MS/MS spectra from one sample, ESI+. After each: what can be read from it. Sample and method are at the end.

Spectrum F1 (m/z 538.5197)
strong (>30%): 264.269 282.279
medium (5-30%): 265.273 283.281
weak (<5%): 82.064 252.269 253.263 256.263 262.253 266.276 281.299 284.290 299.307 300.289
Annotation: Cer 18:1;O2/16:0, C34H67NO3, [M+H]+; ceramide by its class-specific fragments. Elutes at 9.9 min.
Peak assignments: 282.279 C18H36NO+ | 264.269 C18H34N+ | 262.253 C18H32N+ | 252.269 C17H34N+

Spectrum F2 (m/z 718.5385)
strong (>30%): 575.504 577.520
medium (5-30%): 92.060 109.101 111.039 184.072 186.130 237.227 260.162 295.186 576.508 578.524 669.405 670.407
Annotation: Ion formula C39H77NO8P+; adduct and structure open. Class: Glycerophospholipids. Elutes at 11.1 min.
Peak assignments: 577.520 C37H69O4+ | 575.504 C37H67O4+ | 184.072 C5H15NO4P+ | 109.101 C8H13+

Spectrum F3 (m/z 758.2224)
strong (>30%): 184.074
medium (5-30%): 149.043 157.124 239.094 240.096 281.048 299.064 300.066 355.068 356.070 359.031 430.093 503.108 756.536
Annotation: No confident match or formula. Elutes at 11.6 min.

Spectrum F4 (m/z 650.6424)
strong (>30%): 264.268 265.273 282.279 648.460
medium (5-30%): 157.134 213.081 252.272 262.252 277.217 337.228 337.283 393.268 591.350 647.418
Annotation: [M+H]+ of Cer 18:1;O2/24:0, C42H83NO3 (rule-based lipid annotation). Elutes at 11.2 min.
Peak assignments: 282.279 C18H36NO+ | 277.217 C18H29O2+ | 264.268 C18H34N+ | 262.252 C18H32N+

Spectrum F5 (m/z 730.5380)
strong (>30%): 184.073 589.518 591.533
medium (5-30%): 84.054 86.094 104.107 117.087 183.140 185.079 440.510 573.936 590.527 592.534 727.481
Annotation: Ion formula C40H77NO8P+; adduct and structure open. Class: Glycerophospholipids. Elutes at 10.6 min.
Peak assignments: 591.533 C38H71O4+ | 590.527 C34H73NO4P+ | 589.518 C38H69O4+ | 184.073 C5H15NO4P+ | 104.107 C5H14NO+

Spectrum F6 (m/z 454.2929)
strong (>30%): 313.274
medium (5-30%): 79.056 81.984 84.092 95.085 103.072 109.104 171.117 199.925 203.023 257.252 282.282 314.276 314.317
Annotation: Level 3: LPE 16:0 | C21H44NO7P | [M+H]+. Elutes at 6.6 min.
Peak assignments: 313.274 C19H37O3+ | 171.117 C13H15+ | 95.085 C7H11+

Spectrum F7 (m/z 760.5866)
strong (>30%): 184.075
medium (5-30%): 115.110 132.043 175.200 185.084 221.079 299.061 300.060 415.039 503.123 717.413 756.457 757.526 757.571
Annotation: PC 34:1, C42H82NO8P, [M+H]+; phosphatidylcholine by its class-specific fragments. Elutes at 11.9 min.
Peak assignments: 184.075 C12H10NO+

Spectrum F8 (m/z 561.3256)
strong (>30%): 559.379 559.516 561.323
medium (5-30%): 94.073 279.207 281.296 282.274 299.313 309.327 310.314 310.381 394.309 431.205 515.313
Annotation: Unassigned. Elutes at 11.3 min.

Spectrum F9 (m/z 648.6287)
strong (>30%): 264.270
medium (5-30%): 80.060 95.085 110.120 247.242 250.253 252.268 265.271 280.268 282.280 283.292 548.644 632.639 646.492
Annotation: Fragments are those of a ceramide. Mass fits Cer 18:1;O2/24:1, C42H81NO3, as [M+H]+. Elutes at 11.6 min.
Peak assignments: 282.280 C18H36NO+ | 264.270 C18H34N+ | 252.268 C17H34N+ | 250.253 C17H32N+ | 247.242 C18H31+ | 95.085 C7H11+

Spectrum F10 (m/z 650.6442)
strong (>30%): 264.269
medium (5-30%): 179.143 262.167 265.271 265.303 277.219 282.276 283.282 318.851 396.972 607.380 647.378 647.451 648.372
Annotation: Lipid: Cer 18:1;O2/24:0 (C42H83NO3, [M+H]+). Elutes at 11.4 min.
Peak assignments: 264.269 C18H34N+ | 179.143 C12H19O+

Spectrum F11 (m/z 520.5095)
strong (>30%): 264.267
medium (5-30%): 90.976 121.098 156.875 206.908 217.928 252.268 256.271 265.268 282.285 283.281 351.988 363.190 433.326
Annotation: Head-group and chain ions give ceramide: Cer 18:1;O2/16:0, C34H67NO3, [M+H-H2O]+. Elutes at 12.5 min.
Peak assignments: 264.267 C18H34N+ | 252.268 C17H34N+

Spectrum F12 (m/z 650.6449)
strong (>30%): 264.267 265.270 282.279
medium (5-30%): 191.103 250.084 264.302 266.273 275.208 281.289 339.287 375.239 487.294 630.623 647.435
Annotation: Fragments are those of a ceramide. Mass fits Cer 18:1;O2/24:0, C42H83NO3, as [M+H]+. Elutes at 12.1 min.
Peak assignments: 339.287 C21H39O3+ | 282.279 C18H36NO+ | 264.267 C18H34N+

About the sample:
Source given for the study: Homo sapiens
Mass spectrometer: maXis
Study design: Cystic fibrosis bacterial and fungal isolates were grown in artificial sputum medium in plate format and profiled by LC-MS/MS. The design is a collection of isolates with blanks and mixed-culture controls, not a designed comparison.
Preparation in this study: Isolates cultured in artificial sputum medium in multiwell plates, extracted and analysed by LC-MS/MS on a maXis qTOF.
Sample metadata: material: culture; medium: artificial sputum medium
Dataset: CF Strains ASM Media
